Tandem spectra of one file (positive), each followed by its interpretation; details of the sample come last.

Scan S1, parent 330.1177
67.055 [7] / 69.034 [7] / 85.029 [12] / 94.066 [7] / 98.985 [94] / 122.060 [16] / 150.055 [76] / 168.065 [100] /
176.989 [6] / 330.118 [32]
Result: Likely formula C14H19NO8 ([M+H]+, ion C14H20NO8+). Energy setting: 27.5.
Structure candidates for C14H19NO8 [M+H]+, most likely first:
  Lithospermoside, N#CC=C1C=CC(O)C(O)C1OC1OC(CO)C(O)C(O)C1O: 11%
  Cc1ncc(COC2OC(CO)C(O)C(O)C2O)c(C=O)c1O (in silico): 5%
  none of these: 84%
Annotated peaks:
  m/z 67.055 C5H7+
  m/z 69.034 C4H5O+
  m/z 85.029 C4H5O2+
  m/z 94.066 C6H8N+
  m/z 122.060 C7H8NO+
  m/z 150.055 C8H8NO2+
  m/z 168.065 C8H10NO3+
  m/z 330.118 C14H20NO8+ (precursor)

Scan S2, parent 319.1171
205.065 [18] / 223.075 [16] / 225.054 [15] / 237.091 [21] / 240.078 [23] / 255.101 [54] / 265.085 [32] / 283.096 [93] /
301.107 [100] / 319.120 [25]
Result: Likely formula C17H18O6 ([M+H]+, ion C17H19O6+). Energy setting: 27.5.
Annotated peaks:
  m/z 205.065 C15H9O+
  m/z 223.075 C15H11O2+
  m/z 225.054 C14H9O3+
  m/z 237.091 C16H13O2+
  m/z 240.078 C15H12O3+•
  m/z 255.101 C16H15O3+
  m/z 265.085 C17H13O3+
  m/z 283.096 C17H15O4+
  m/z 301.107 C17H17O5+
  m/z 319.120 C17H19O6+ (precursor)

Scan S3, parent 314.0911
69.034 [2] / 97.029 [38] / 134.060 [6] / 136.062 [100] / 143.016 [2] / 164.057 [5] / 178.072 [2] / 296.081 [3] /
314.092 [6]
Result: C11H15N5O4S, seen as [M+H]+. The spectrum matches 5'-Deoxy-5'-(methylsulfinyl)adenosine, CS(=O)CC1OC(n2cnc3c(N)ncnc32)C(O)C1O (MSI level 2). Belongs to Nucleosides, nucleotides, and analogues > 5'-deoxyribonucleosides. Energy setting: 27.5.
Annotated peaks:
  m/z 69.034 C4H5O+
  m/z 97.029 C5H5O2+
  m/z 136.062 C5H6N5+ protonated adenine
  m/z 143.016 C6H7O2S+
  m/z 164.057 C6H6N5O+
  m/z 178.072 C7H8N5O+
  m/z 314.092 C11H16N5O4S+ (precursor)

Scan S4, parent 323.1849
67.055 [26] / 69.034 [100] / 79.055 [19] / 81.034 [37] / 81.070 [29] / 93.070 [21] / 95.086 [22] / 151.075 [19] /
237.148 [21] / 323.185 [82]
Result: Ion formula C18H27O5+; adduct and structure open. Energy setting: 27.5.
Structure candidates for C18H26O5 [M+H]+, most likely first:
  C=C(C)C(=O)OC1CC2OC1CC2CCCCC1COC(=O)C1: 9%
  C=C(C)C(=O)OC1CC2CC(CCCCC3COC(=O)C3)C1O2: 4%
  none of these: 87%
Annotated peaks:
  m/z 67.055 C5H7+
  m/z 69.034 C4H5O+
  m/z 79.055 C6H7+
  m/z 81.034 C5H5O+
  m/z 81.070 C6H9+
  m/z 93.070 C7H9+
  m/z 95.086 C7H11+
  m/z 151.075 C9H11O2+
  m/z 237.148 C14H21O3+
  m/z 323.185 C18H27O5+ (precursor)

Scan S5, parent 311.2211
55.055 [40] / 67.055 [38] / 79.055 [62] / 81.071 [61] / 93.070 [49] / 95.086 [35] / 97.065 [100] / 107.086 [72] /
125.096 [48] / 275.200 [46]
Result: Ion formula C18H31O4+; adduct and structure open. Class: Fatty Acyls. Energy setting: 27.5.
Annotated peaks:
  m/z 55.055 C4H7+
  m/z 67.055 C5H7+
  m/z 79.055 C6H7+
  m/z 81.071 C6H9+
  m/z 93.070 C7H9+
  m/z 95.086 C7H11+
  m/z 97.065 C6H9O+
  m/z 107.086 C8H11+
  m/z 125.096 C8H13O+
  m/z 275.200 C18H27O2+

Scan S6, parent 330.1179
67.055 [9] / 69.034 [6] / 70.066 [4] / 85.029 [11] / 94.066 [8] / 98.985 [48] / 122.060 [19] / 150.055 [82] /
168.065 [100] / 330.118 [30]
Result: Likely formula C14H19NO8 ([M+H]+, ion C14H20NO8+). Energy setting: 27.5.
Structure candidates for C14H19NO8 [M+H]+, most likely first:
  Lithospermoside, N#CC=C1C=CC(O)C(O)C1OC1OC(CO)C(O)C(O)C1O: 11%
  Cc1ncc(COC2OC(CO)C(O)C(O)C2O)c(C=O)c1O (in silico): 5%
  none of these: 84%
Annotated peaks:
  m/z 67.055 C5H7+
  m/z 69.034 C4H5O+
  m/z 70.066 C4H8N+
  m/z 85.029 C4H5O2+
  m/z 94.066 C6H8N+
  m/z 122.060 C7H8NO+
  m/z 150.055 C8H8NO2+
  m/z 168.065 C8H10NO3+
  m/z 330.118 C14H20NO8+ (precursor)

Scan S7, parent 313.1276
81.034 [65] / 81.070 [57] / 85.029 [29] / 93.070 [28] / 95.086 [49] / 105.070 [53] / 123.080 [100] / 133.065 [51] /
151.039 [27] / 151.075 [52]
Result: Likely formula C15H20O7 ([M+H]+, ion C15H21O7+). Energy setting: 27.5.
Annotated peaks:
  m/z 81.034 C5H5O+
  m/z 81.070 C6H9+
  m/z 85.029 C4H5O2+
  m/z 93.070 C7H9+
  m/z 95.086 C7H11+
  m/z 105.070 C8H9+
  m/z 123.080 C8H11O+
  m/z 133.065 C9H9O+
  m/z 151.039 C8H7O3+
  m/z 151.075 C9H11O2+

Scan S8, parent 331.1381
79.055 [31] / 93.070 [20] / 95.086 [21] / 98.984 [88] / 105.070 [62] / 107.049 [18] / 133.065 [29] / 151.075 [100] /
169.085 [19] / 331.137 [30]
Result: Ion formula C15H23O8+; adduct and structure open. Energy setting: 27.5.
Annotated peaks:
  m/z 79.055 C6H7+
  m/z 93.070 C7H9+
  m/z 95.086 C7H11+
  m/z 105.070 C8H9+
  m/z 107.049 C7H7O+
  m/z 133.065 C9H9O+
  m/z 151.075 C9H11O2+
  m/z 169.085 C9H13O3+
  m/z 331.137 C15H23O8+ (precursor)

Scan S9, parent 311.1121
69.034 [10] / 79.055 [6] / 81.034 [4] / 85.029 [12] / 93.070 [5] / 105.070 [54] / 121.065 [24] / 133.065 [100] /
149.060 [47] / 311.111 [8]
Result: Ion formula C15H19O7+; adduct and structure open. Energy setting: 27.5.
Annotated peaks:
  m/z 69.034 C4H5O+
  m/z 79.055 C6H7+
  m/z 81.034 C5H5O+
  m/z 85.029 C4H5O2+
  m/z 93.070 C7H9+
  m/z 105.070 C8H9+
  m/z 121.065 C8H9O+
  m/z 133.065 C9H9O+
  m/z 149.060 C9H9O2+
  m/z 311.111 C15H19O7+ (precursor)

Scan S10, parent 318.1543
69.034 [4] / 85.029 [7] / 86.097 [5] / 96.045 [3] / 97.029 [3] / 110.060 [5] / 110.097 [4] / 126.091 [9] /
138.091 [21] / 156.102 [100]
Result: Likely formula C14H23NO7 ([M+H]+, ion C14H24NO7+). Energy setting: 27.5.
Annotated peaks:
  m/z 69.034 C4H5O+
  m/z 85.029 C4H5O2+
  m/z 86.097 C5H12N+
  m/z 110.060 C6H8NO+
  m/z 126.091 C7H12NO+
  m/z 138.091 C8H12NO+
  m/z 156.102 C8H14NO2+

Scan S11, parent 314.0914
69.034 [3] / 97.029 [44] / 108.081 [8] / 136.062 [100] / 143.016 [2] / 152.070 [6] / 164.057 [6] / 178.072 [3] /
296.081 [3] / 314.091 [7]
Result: Level 2: 5'-Deoxy-5'-(methylsulfinyl)adenosine | C11H15N5O4S | [M+H]+ | CS(=O)CC1OC(n2cnc3c(N)ncnc32)C(O)C1O. Class: Nucleosides, nucleotides, and analogues / 5'-deoxyribonucleosides. Energy setting: 27.5.
Annotated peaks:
  m/z 69.034 C4H5O+
  m/z 97.029 C5H5O2+
  m/z 136.062 C5H6N5+ protonated adenine
  m/z 143.016 C6H7O2S+
  m/z 152.070 C8H10NO2+
  m/z 164.057 C6H6N5O+
  m/z 178.072 C7H8N5O+
  m/z 314.091 C11H16N5O4S+ (precursor)

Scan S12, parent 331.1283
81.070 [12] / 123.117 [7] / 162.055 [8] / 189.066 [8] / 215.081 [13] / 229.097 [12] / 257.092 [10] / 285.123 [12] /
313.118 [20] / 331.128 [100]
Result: Ion formula probably C17H19N2O5+. Energy setting: 27.5.
Annotated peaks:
  m/z 81.070 C6H9+
  m/z 123.117 C9H15+
  m/z 162.055 C9H8NO2+
  m/z 189.066 C10H9N2O2+
  m/z 215.081 C12H11N2O2+
  m/z 229.097 C13H13N2O2+
  m/z 257.092 C14H13N2O3+
  m/z 285.123 C16H17N2O3+
  m/z 313.118 C17H17N2O4+
  m/z 331.128 C17H19N2O5+ (precursor)

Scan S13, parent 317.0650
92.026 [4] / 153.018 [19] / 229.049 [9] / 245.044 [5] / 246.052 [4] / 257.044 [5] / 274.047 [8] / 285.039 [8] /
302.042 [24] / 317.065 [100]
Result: Ion formula C16H13O7+; adduct and structure open. Class: Flavonoids. Energy setting: 27.5.
Annotated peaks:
  m/z 92.026 C6H4O+•
  m/z 153.018 C7H5O4+
  m/z 229.049 C13H9O4+
  m/z 245.044 C13H9O5+
  m/z 246.052 C13H10O5+•
  m/z 257.044 C14H9O5+
  m/z 274.047 C14H10O6+•
  m/z 285.039 C15H9O6+
  m/z 302.042 C15H10O7+•
  m/z 317.065 C16H13O7+ (precursor)

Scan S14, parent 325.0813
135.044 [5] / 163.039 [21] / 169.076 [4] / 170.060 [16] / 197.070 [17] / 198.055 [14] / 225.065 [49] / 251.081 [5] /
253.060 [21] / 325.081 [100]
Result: Ion formula C17H13N2O5+; adduct and structure open. Energy setting: 27.5.
Annotated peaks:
  m/z 135.044 C8H7O2+
  m/z 163.039 C9H7O3+
  m/z 169.076 C11H9N2+
  m/z 170.060 C11H8NO+
  m/z 197.070 C12H9N2O+
  m/z 198.055 C12H8NO2+
  m/z 225.065 C13H9N2O2+
  m/z 251.081 C15H11N2O2+
  m/z 253.060 C14H9N2O3+
  m/z 325.081 C17H13N2O5+ (precursor)

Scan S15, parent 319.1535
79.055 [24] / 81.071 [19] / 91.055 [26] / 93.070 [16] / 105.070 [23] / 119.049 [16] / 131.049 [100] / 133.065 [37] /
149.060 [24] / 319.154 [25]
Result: Likely formula C18H22O5 ([M+H]+, ion C18H23O5+). Energy setting: 27.5.
Annotated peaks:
  m/z 79.055 C6H7+
  m/z 81.071 C6H9+
  m/z 91.055 C7H7+
  m/z 93.070 C7H9+
  m/z 105.070 C8H9+
  m/z 119.049 C8H7O+
  m/z 131.049 C9H7O+
  m/z 133.065 C9H9O+
  m/z 149.060 C9H9O2+
  m/z 319.154 C18H23O5+ (precursor)

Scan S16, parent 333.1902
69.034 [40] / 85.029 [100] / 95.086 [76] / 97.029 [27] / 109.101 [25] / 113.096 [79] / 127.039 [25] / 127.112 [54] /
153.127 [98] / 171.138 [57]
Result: Ion formula C16H29O7+; adduct and structure open. Energy setting: 27.5.
Annotated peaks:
  m/z 69.034 C4H5O+
  m/z 85.029 C4H5O2+
  m/z 95.086 C7H11+
  m/z 97.029 C5H5O2+
  m/z 109.101 C8H13+
  m/z 113.096 C7H13O+
  m/z 127.039 C6H7O3+
  m/z 127.112 C8H15O+
  m/z 153.127 C10H17O+
  m/z 171.138 C10H19O2+

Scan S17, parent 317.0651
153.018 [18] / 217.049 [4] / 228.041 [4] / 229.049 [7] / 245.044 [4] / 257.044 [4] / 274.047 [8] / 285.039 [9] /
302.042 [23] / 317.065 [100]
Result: Ion formula C16H13O7+; adduct and structure open. Class: Flavonoids. Energy setting: 27.5.
Annotated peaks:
  m/z 153.018 C7H5O4+
  m/z 217.049 C12H9O4+
  m/z 228.041 C13H8O4+•
  m/z 229.049 C13H9O4+
  m/z 245.044 C13H9O5+
  m/z 257.044 C14H9O5+
  m/z 274.047 C14H10O6+•
  m/z 285.039 C15H9O6+
  m/z 302.042 C15H10O7+•
  m/z 317.065 C16H13O7+ (precursor)

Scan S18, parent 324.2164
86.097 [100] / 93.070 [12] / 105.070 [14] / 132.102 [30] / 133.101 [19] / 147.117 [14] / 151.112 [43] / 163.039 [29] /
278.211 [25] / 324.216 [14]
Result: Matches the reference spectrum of JA-L-Ile. Formula C18H29NO4, ion [M+H]+, structure CCC=CCC1C(=O)CCC1CC(=O)NC(C(=O)O)C(C)CC. Regioisomers cannot be ruled out by MS2. Class: Organic acids and derivatives > Carboxylic acids and derivatives. Energy setting: 27.5.
Annotated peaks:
  m/z 86.097 C5H12N+
  m/z 93.070 C7H9+
  m/z 105.070 C8H9+
  m/z 132.102 C6H14NO2+
  m/z 133.101 C10H13+
  m/z 147.117 C11H15+
  m/z 151.112 C10H15O+
  m/z 278.211 C17H28NO2+
  m/z 324.216 C18H30NO4+ (precursor)

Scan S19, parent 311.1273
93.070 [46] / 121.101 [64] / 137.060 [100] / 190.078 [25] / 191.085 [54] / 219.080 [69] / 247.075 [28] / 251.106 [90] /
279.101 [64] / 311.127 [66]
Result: Ion formula C19H19O4+; adduct and structure open. Energy setting: 27.5.
Annotated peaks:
  m/z 93.070 C7H9+
  m/z 121.101 C9H13+
  m/z 137.060 C8H9O2+
  m/z 190.078 C15H10+•
  m/z 191.085 C15H11+
  m/z 219.080 C16H11O+
  m/z 247.075 C17H11O2+
  m/z 251.106 C17H15O2+
  m/z 279.101 C18H15O3+
  m/z 311.127 C19H19O4+ (precursor)

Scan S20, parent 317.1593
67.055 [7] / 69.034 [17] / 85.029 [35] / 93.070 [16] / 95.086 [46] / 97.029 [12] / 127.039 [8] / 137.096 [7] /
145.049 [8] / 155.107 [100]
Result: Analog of Megastigm-5-en-4-one 9-glucoside (CC1=C(CCC(C)OC2OC(CO)C(O)C(O)C2O)C(C)(C)CCC1=O); mass difference -56.0626, -C4H8. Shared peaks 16, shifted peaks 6. Formula C15H24O7, [M+H]+. The formula is firmer than the structure. Energy setting: 27.5.
Annotated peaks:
  m/z 67.055 C5H7+
  m/z 69.034 C4H5O+
  m/z 85.029 C4H5O2+
  m/z 93.070 C7H9+
  m/z 95.086 C7H11+
  m/z 97.029 C5H5O2+
  m/z 127.039 C6H7O3+
  m/z 137.096 C9H13O+
  m/z 145.049 C6H9O4+
  m/z 155.107 C9H15O2+

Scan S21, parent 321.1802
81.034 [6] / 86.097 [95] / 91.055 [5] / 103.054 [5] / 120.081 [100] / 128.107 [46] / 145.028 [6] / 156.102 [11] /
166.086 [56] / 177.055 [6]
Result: Likely formula C17H24N2O4 ([M+H]+, ion C17H25N2O4+). Class: Carboxylic acids and derivatives. Energy setting: 27.5.
Structure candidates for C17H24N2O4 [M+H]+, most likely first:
  CC(=O)NC(CC(C)C)C(=O)NC(Cc1ccccc1)C(=O)O: 20%
  CCC(C)C(NC(C)=O)C(=O)NC(Cc1ccccc1)C(=O)O (in silico): 16%
  none of these: 64%
Annotated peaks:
  m/z 81.034 C5H5O+
  m/z 86.097 C5H12N+
  m/z 91.055 C7H7+
  m/z 103.054 C8H7+
  m/z 120.081 C8H10N+
  m/z 128.107 C7H14NO+
  m/z 145.028 C9H5O2+
  m/z 156.102 C8H14NO2+
  m/z 166.086 C9H12NO2+
  m/z 177.055 C10H9O3+

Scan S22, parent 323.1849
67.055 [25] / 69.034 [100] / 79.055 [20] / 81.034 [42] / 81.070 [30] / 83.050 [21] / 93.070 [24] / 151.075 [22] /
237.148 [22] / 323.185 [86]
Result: Ion formula C18H27O5+; adduct and structure open. Energy setting: 27.5.
Structure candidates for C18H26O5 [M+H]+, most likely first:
  C=C(C)C(=O)OC1CC2OC1CC2CCCCC1COC(=O)C1: 9%
  C=C(C)C(=O)OC1CC2CC(CCCCC3COC(=O)C3)C1O2: 4%
  none of these: 87%
Annotated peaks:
  m/z 67.055 C5H7+
  m/z 69.034 C4H5O+
  m/z 79.055 C6H7+
  m/z 81.034 C5H5O+
  m/z 81.070 C6H9+
  m/z 83.050 C5H7O+
  m/z 93.070 C7H9+
  m/z 151.075 C9H11O2+
  m/z 237.148 C14H21O3+
  m/z 323.185 C18H27O5+ (precursor)

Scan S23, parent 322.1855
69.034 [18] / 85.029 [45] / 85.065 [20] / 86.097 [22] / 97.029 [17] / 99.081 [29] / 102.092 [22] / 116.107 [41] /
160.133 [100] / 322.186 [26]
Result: Ion formula C14H28NO7+; adduct and structure open. Energy setting: 27.5.
Annotated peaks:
  m/z 69.034 C4H5O+
  m/z 85.029 C4H5O2+
  m/z 85.065 C5H9O+
  m/z 86.097 C5H12N+
  m/z 97.029 C5H5O2+
  m/z 99.081 C6H11O+
  m/z 102.092 C5H12NO+
  m/z 116.107 C6H14NO+
  m/z 160.133 C8H18NO2+
  m/z 322.186 C14H28NO7+ (precursor)

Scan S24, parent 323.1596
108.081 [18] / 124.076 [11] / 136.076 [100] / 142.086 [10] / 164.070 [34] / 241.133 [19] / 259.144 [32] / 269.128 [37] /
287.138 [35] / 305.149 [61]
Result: Likely formula C16H22N2O5 ([M+H]+, ion C16H23N2O5+). Energy setting: 27.5.
Annotated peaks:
  m/z 108.081 C7H10N+
  m/z 124.076 C7H10NO+
  m/z 136.076 C8H10NO+
  m/z 142.086 C7H12NO2+
  m/z 164.070 C9H10NO2+
  m/z 241.133 C15H17N2O+
  m/z 259.144 C15H19N2O2+
  m/z 269.128 C16H17N2O2+
  m/z 287.138 C16H19N2O3+
  m/z 305.149 C16H21N2O4+

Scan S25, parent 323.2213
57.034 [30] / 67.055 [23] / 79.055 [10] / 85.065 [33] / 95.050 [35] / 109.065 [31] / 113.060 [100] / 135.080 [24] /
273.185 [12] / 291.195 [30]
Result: Ion formula C19H31O4+; adduct and structure open. Energy setting: 27.5.
Annotated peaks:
  m/z 57.034 C3H5O+
  m/z 67.055 C5H7+
  m/z 79.055 C6H7+
  m/z 85.065 C5H9O+
  m/z 95.050 C6H7O+
  m/z 109.065 C7H9O+
  m/z 113.060 C6H9O2+
  m/z 135.080 C9H11O+
  m/z 273.185 C18H25O2+
  m/z 291.195 C18H27O3+

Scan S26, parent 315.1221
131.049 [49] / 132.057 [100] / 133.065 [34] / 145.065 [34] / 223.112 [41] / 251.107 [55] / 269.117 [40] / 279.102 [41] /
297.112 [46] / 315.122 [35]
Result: Likely formula C18H18O5 ([M+H]+, ion C18H19O5+). Energy setting: 27.5.
Annotated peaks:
  m/z 131.049 C9H7O+
  m/z 132.057 C9H8O+•
  m/z 133.065 C9H9O+
  m/z 145.065 C10H9O+
  m/z 223.112 C16H15O+
  m/z 251.107 C17H15O2+
  m/z 269.117 C17H17O3+
  m/z 279.102 C18H15O3+
  m/z 297.112 C18H17O4+
  m/z 315.122 C18H19O5+ (precursor)

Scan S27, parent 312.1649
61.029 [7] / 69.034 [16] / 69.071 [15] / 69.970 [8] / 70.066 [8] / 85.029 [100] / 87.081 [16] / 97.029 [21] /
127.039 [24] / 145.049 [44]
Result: Likely formula C12H22O8 ([M+NH4]+, ion C12H26NO8+). Energy setting: 27.5.
Annotated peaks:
  m/z 61.029 C2H5O2+
  m/z 69.034 C4H5O+
  m/z 69.071 C5H9+
  m/z 85.029 C4H5O2+
  m/z 87.081 C5H11O+
  m/z 97.029 C5H5O2+
  m/z 127.039 C6H7O3+
  m/z 145.049 C6H9O4+

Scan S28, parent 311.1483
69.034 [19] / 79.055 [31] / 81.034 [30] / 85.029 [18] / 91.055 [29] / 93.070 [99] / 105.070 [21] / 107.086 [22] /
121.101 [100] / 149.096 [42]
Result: Ion formula C16H23O6+; adduct and structure open. Energy setting: 27.5.
Annotated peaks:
  m/z 69.034 C4H5O+
  m/z 79.055 C6H7+
  m/z 81.034 C5H5O+
  m/z 85.029 C4H5O2+
  m/z 91.055 C7H7+
  m/z 93.070 C7H9+
  m/z 105.070 C8H9+
  m/z 107.086 C8H11+
  m/z 121.101 C9H13+
  m/z 149.096 C10H13O+

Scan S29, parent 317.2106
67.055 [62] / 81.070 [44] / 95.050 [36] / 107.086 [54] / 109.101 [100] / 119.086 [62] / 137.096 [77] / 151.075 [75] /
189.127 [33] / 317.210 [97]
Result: Likely formula C20H28O3 ([M+H]+, ion C20H29O3+). Energy setting: 27.5.
Structure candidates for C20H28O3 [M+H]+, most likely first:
  hydroxyretinoate, CC(C=CC1=C(C)C(O)CCC1(C)C)=CC=CC(C)=CC(=O)O: 18%
  CC(C=CC1=C(C)C(=O)C(O)CC1(C)C)=CC=CC(C)=CCO: 7%
  CC(C=CC=C(C)C=CC(=O)C1(C)CC(O)CC1(C)C)=CC=O: 5%
  CC(C=CC=C(C)C=CC12OC1(C)CC(O)CC2(C)C)=CC=O (in silico): 3%
  none of these: 67%
Annotated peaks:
  m/z 67.055 C5H7+
  m/z 81.070 C6H9+
  m/z 95.050 C6H7O+
  m/z 107.086 C8H11+
  m/z 109.101 C8H13+
  m/z 119.086 C9H11+
  m/z 137.096 C9H13O+
  m/z 151.075 C9H11O2+
  m/z 189.127 C13H17O+
  m/z 317.210 C20H29O3+ (precursor)

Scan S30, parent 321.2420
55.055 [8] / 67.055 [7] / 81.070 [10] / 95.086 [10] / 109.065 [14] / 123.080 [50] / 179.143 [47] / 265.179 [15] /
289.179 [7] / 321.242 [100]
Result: Ion formula C20H33O3+; adduct and structure open. Energy setting: 27.5.
Annotated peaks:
  m/z 55.055 C4H7+
  m/z 67.055 C5H7+
  m/z 81.070 C6H9+
  m/z 95.086 C7H11+
  m/z 109.065 C7H9O+
  m/z 123.080 C8H11O+
  m/z 179.143 C12H19O+
  m/z 265.179 C16H25O3+
  m/z 321.242 C20H33O3+ (precursor)

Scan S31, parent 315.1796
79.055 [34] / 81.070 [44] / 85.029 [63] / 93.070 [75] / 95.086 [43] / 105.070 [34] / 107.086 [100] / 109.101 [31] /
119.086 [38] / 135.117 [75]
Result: Ion formula C16H27O6+; adduct and structure open. Energy setting: 27.5.
Annotated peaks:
  m/z 79.055 C6H7+
  m/z 81.070 C6H9+
  m/z 85.029 C4H5O2+
  m/z 93.070 C7H9+
  m/z 95.086 C7H11+
  m/z 105.070 C8H9+
  m/z 107.086 C8H11+
  m/z 109.101 C8H13+
  m/z 119.086 C9H11+
  m/z 135.117 C10H15+

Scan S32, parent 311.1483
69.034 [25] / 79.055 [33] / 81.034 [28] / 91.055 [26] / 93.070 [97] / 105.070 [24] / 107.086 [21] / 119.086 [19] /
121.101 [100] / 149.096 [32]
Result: Ion formula C16H23O6+; adduct and structure open. Energy setting: 27.5.
Annotated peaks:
  m/z 69.034 C4H5O+
  m/z 79.055 C6H7+
  m/z 81.034 C5H5O+
  m/z 91.055 C7H7+
  m/z 93.070 C7H9+
  m/z 105.070 C8H9+
  m/z 107.086 C8H11+
  m/z 119.086 C9H11+
  m/z 121.101 C9H13+
  m/z 149.096 C10H13O+

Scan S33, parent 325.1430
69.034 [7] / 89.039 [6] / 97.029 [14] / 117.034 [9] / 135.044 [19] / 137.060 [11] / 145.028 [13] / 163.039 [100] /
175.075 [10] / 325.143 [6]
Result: Ion formula C20H21O4+; adduct and structure open. Energy setting: 27.5.
Structure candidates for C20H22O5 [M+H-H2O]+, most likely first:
  COc1cc(C=CCOCC=Cc2ccc(O)c(OC)c2)ccc1O: 16%
  none of these: 84%
Annotated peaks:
  m/z 69.034 C4H5O+
  m/z 89.039 C7H5+
  m/z 97.029 C5H5O2+
  m/z 117.034 C8H5O+
  m/z 135.044 C8H7O2+
  m/z 137.060 C8H9O2+
  m/z 145.028 C9H5O2+
  m/z 163.039 C9H7O3+
  m/z 175.075 C11H11O2+
  m/z 325.143 C20H21O4+ (precursor)

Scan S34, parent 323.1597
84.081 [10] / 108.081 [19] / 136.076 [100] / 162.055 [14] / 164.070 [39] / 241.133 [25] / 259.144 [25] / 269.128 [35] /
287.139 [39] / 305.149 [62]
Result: Likely formula C16H22N2O5 ([M+H]+, ion C16H23N2O5+). Energy setting: 27.5.
Annotated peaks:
  m/z 84.081 C5H10N+
  m/z 108.081 C7H10N+
  m/z 136.076 C8H10NO+
  m/z 162.055 C9H8NO2+
  m/z 164.070 C9H10NO2+
  m/z 241.133 C15H17N2O+
  m/z 259.144 C15H19N2O2+
  m/z 269.128 C16H17N2O2+
  m/z 287.139 C16H19N2O3+
  m/z 305.149 C16H21N2O4+

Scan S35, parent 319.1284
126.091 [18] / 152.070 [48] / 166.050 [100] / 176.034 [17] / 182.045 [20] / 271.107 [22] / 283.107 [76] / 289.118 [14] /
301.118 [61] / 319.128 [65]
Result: Likely formula C16H18N2O5 ([M+H]+, ion C16H19N2O5+). Energy setting: 27.5.
Annotated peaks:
  m/z 126.091 C7H12NO+
  m/z 152.070 C8H10NO2+
  m/z 166.050 C8H8NO3+
  m/z 176.034 C9H6NO3+
  m/z 182.045 C8H8NO4+
  m/z 271.107 C15H15N2O3+
  m/z 283.107 C16H15N2O3+
  m/z 289.118 C15H17N2O4+
  m/z 301.118 C16H17N2O4+
  m/z 319.128 C16H19N2O5+ (precursor)

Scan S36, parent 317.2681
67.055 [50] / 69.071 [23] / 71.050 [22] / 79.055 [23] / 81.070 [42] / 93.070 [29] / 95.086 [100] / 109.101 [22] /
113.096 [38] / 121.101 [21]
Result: Likely formula C18H36O4 ([M+H]+, ion C18H37O4+). Class: Fatty Acyls. Energy setting: 27.5.
Annotated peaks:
  m/z 67.055 C5H7+
  m/z 69.071 C5H9+
  m/z 71.050 C4H7O+
  m/z 79.055 C6H7+
  m/z 81.070 C6H9+
  m/z 93.070 C7H9+
  m/z 95.086 C7H11+
  m/z 109.101 C8H13+
  m/z 113.096 C7H13O+
  m/z 121.101 C9H13+

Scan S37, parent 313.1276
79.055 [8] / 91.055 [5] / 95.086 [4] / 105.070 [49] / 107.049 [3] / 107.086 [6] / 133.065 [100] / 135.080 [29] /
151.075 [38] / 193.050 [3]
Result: Ion formula C15H21O7+; adduct and structure open. Energy setting: 27.5.
Annotated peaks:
  m/z 79.055 C6H7+
  m/z 91.055 C7H7+
  m/z 105.070 C8H9+
  m/z 107.086 C8H11+
  m/z 133.065 C9H9O+
  m/z 135.080 C9H11O+
  m/z 151.075 C9H11O2+

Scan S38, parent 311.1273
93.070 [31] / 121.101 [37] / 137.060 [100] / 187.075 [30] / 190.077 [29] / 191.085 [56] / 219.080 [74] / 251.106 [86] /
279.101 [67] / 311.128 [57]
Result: Ion formula C19H19O4+; adduct and structure open. Energy setting: 27.5.
Annotated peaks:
  m/z 93.070 C7H9+
  m/z 121.101 C9H13+
  m/z 137.060 C8H9O2+
  m/z 187.075 C12H11O2+
  m/z 190.077 C15H10+•
  m/z 191.085 C15H11+
  m/z 219.080 C16H11O+
  m/z 251.106 C17H15O2+
  m/z 279.101 C18H15O3+
  m/z 311.128 C19H19O4+ (precursor)

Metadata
Organism listed for the study: Catalpa ovata
Instrument: Q Exactive
Title: Reference metabolome of Catalpa ovata, several tissues, redundant spectra removed
